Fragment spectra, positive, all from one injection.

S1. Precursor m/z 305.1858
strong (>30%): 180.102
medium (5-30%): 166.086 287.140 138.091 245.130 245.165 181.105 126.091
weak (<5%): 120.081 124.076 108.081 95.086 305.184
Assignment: Composition C17H25N2O3+; not identified further. Retention time: 201 s.
Assigned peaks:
  m/z 305.184 precursor
  m/z 245.165 C15H21N2O+ (loss of C2H4O2)
  m/z 180.102 C10H14NO2+ (loss of C7H11NO)
  m/z 166.086 C9H12NO2+ (loss of C8H13NO)
  m/z 138.091 C8H12NO+ (loss of C9H13NO2)
  m/z 126.091 C7H12NO+ (loss of C10H13NO2)

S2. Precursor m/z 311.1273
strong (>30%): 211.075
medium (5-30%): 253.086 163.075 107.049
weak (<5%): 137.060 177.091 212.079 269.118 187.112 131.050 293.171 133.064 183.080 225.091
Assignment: Composition C19H19O4+; not identified further. Retention time: 202 s.
Assigned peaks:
  m/z 253.086 C16H13O3+ (loss of C3H6O)
  m/z 211.075 C14H11O2+ (loss of C5H8O2)
  m/z 177.091 C11H13O2+ (loss of C8H6O2)
  m/z 163.075 C10H11O2+ (loss of C9H8O2)
  m/z 137.060 C8H9O2+ (loss of C11H10O2)
  m/z 107.049 C7H7O+

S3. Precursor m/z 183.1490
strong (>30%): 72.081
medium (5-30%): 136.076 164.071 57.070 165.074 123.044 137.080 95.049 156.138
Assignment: Composition C10H19N2O+; not identified further. Retention time: 202 s.
Assigned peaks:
  m/z 156.138 C9H18NO+ (loss of HCN)
  m/z 95.049 C6H7O+ (loss of C4H12N2)
  m/z 72.081 C4H10N+ (loss of C6H9NO)
  m/z 57.070 C4H9+ (loss of C6H10N2O)

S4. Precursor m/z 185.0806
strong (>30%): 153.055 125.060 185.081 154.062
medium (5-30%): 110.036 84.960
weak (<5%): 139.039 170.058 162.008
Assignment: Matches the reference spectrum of 3,4,5-Trimethoxyphenol. Formula C9H12O4, ion [M+H]+, structure COc1cc(O)cc(OC)c1OC. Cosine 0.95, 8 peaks. Retention time: 204 s.
Assigned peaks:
  m/z 185.081 precursor
  m/z 154.062 C8H10O3+•
  m/z 153.055 C8H9O3+ (loss of CH4O)
  m/z 139.039 C7H7O3+ (loss of C2H6O)
  m/z 125.060 C7H9O2+ (loss of C2H4O2)

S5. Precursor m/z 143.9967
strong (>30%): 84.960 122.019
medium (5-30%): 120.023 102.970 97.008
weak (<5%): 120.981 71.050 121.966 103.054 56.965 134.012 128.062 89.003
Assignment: Unknown. Retention time: 205 s.

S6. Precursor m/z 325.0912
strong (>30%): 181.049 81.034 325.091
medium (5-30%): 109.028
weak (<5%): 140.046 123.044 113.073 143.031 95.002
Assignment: Composition C15H17O8+; not identified further. Retention time: 206 s.
Chance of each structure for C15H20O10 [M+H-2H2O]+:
  COc1cc(C(=O)OCC2OC(O)C(O)C(O)C2O)cc(OC)c1O, p=28%
  none of these, p=72%
Assigned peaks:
  m/z 325.091 precursor
  m/z 181.049 C9H9O4+ (loss of C6H8O4)
  m/z 109.028 C6H5O2+
  m/z 81.034 C5H5O+

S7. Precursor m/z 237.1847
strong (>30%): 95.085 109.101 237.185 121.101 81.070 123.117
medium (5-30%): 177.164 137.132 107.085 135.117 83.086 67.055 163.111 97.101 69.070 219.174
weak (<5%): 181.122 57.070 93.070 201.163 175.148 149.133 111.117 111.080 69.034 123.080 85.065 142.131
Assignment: Composition C15H25O2+; not identified further. Retention time: 206 s.
Assigned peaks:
  m/z 237.185 precursor
  m/z 219.174 C15H23O+ (loss of H2O)
  m/z 177.164 C13H21+ (loss of C2H4O2)
  m/z 163.111 C11H15O+ (loss of C4H10O)
  m/z 137.132 C10H17+ (loss of C5H8O2)
  m/z 135.117 C10H15+ (loss of C5H10O2)
  m/z 123.117 C9H15+ (loss of C6H10O2)
  m/z 121.101 C9H13+ (loss of C6H12O2)
  m/z 109.101 C8H13+ (loss of C7H12O2)
  m/z 107.085 C8H11+ (loss of C7H14O2)
  m/z 97.101 C7H13+ (loss of C8H12O2)
  m/z 95.085 C7H11+ (loss of C8H14O2)
  m/z 83.086 C6H11+ (loss of C9H14O2)
  m/z 81.070 C6H9+ (loss of C9H16O2)
  m/z 69.070 C5H9+ (loss of C10H16O2)
  m/z 67.055 C5H7+ (loss of C10H18O2)

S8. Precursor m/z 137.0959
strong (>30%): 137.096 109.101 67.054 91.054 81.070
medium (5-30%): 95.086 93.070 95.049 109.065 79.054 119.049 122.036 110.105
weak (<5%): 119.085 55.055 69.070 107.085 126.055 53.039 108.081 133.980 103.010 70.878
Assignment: Composition C9H13O+; not identified further. Retention time: 207 s.
Assigned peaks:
  m/z 137.096 precursor
  m/z 119.085 C9H11+ (loss of H2O)
  m/z 109.101 C8H13+ (loss of CO)
  m/z 109.065 C7H9O+ (loss of C2H4)
  m/z 107.085 C8H11+ (loss of CH2O)
  m/z 95.086 C7H11+ (loss of C2H2O)
  m/z 95.049 C6H7O+ (loss of C3H6)
  m/z 93.070 C7H9+ (loss of C2H4O)
  m/z 91.054 C7H7+ (loss of C2H6O)
  m/z 81.070 C6H9+ (loss of C3H4O)
  m/z 79.054 C6H7+ (loss of C3H6O)
  m/z 69.070 C5H9+ (loss of C4H4O)
  m/z 67.054 C5H7+ (loss of C4H6O)
  m/z 55.055 C4H7+ (loss of C5H6O)
  m/z 53.039 C4H5+ (loss of C5H8O)

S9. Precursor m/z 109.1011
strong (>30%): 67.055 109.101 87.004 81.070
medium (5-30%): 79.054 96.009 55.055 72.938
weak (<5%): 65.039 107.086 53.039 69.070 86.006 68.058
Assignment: Composition C8H13+; not identified further. Retention time: 208 s.
Assigned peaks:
  m/z 109.101 precursor
  m/z 81.070 C6H9+ (loss of C2H4)
  m/z 79.054 C6H7+ (loss of C2H6)
  m/z 67.055 C5H7+ (loss of C3H6)
  m/z 55.055 C4H7+ (loss of C4H6)

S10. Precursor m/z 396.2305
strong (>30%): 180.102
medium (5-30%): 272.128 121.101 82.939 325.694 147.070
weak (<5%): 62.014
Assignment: Ion C20H34N3O3S+, likely [M+H]+ of C20H33N3O3S; structure open. Retention time: 208 s.
Assigned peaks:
  m/z 180.102 C10H14NO2+
  m/z 121.101 C9H13+

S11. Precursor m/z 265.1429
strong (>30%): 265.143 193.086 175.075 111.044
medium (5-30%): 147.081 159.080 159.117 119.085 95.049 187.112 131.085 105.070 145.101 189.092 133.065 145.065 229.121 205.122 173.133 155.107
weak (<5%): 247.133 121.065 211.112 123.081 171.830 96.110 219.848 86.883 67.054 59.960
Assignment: Composition C15H21O4+; not identified further. Retention time: 208 s.
Assigned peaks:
  m/z 265.143 precursor
  m/z 247.133 C15H19O3+ (loss of H2O)
  m/z 211.112 C15H15O+ (loss of 3 H2O)
  m/z 205.122 C13H17O2+ (loss of C2H4O2)
  m/z 193.086 C11H13O3+ (loss of C4H8O)
  m/z 189.092 C12H13O2+ (loss of C3H8O2)
  m/z 187.112 C13H15O+ (loss of C2H6O3)
  m/z 175.075 C11H11O2+ (loss of C4H10O2)
  m/z 173.133 C13H17+ (loss of C2H4O4)
  m/z 159.117 C12H15+ (loss of C3H6O4)
  m/z 159.080 C11H11O+ (loss of C4H10O3)
  m/z 155.107 C9H15O2+ (loss of C6H6O2)
  m/z 147.081 C10H11O+ (loss of C5H10O3)
  m/z 145.101 C11H13+ (loss of C4H8O4)
  m/z 145.065 C10H9O+ (loss of C5H12O3)
  m/z 133.065 C9H9O+ (loss of C6H12O3)
  m/z 131.085 C10H11+ (loss of C5H10O4)
  m/z 123.081 C8H11O+ (loss of C7H10O3)
  m/z 121.065 C8H9O+ (loss of C7H12O3)
  m/z 119.085 C9H11+ (loss of C6H10O4)
  m/z 111.044 C6H7O2+ (loss of C9H14O2)
  m/z 105.070 C8H9+ (loss of C7H12O4)
  m/z 95.049 C6H7O+ (loss of C9H14O3)
  m/z 67.054 C5H7+ (loss of C10H14O4)

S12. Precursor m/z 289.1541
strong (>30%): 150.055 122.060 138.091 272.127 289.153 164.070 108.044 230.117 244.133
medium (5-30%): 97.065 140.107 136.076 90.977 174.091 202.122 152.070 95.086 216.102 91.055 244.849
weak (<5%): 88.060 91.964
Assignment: Composition C16H21N2O3+; not identified further. Retention time: 208 s.
Assigned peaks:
  m/z 289.153 precursor
  m/z 244.133 C15H18NO2+ (loss of CH3NO)
  m/z 230.117 C14H16NO2+ (loss of C2H5NO)
  m/z 216.102 C13H14NO2+ (loss of C3H7NO)
  m/z 202.122 C13H16NO+ (loss of C3H5NO2)
  m/z 174.091 C11H12NO+ (loss of C5H9NO2)
  m/z 164.070 C9H10NO2+ (loss of C7H11NO)
  m/z 152.070 C8H10NO2+ (loss of C8H11NO)
  m/z 150.055 C8H8NO2+ (loss of C8H13NO)
  m/z 140.107 C8H14NO+ (loss of C8H7NO2)
  m/z 138.091 C8H12NO+ (loss of C8H9NO2)
  m/z 136.076 C8H10NO+ (loss of C8H11NO2)
  m/z 122.060 C7H8NO+ (loss of C9H13NO2)
  m/z 108.044 C6H6NO+ (loss of C10H15NO2)
  m/z 97.065 C6H9O+ (loss of C10H12N2O2)
  m/z 95.086 C7H11+ (loss of C9H10N2O3)
  m/z 91.055 C7H7+ (loss of C9H14N2O3)

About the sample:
Organism: Homo sapiens
MS platform: Q Exactive
Preparation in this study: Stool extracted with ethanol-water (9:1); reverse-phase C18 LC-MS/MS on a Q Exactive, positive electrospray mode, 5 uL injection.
Time: visit 1
Method: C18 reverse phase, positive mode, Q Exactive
Material: stool
Extract: ethanol-water (9:1)
Treatment: sleep restriction/sleep loss
Study: ONR Primary - Stool
MassIVE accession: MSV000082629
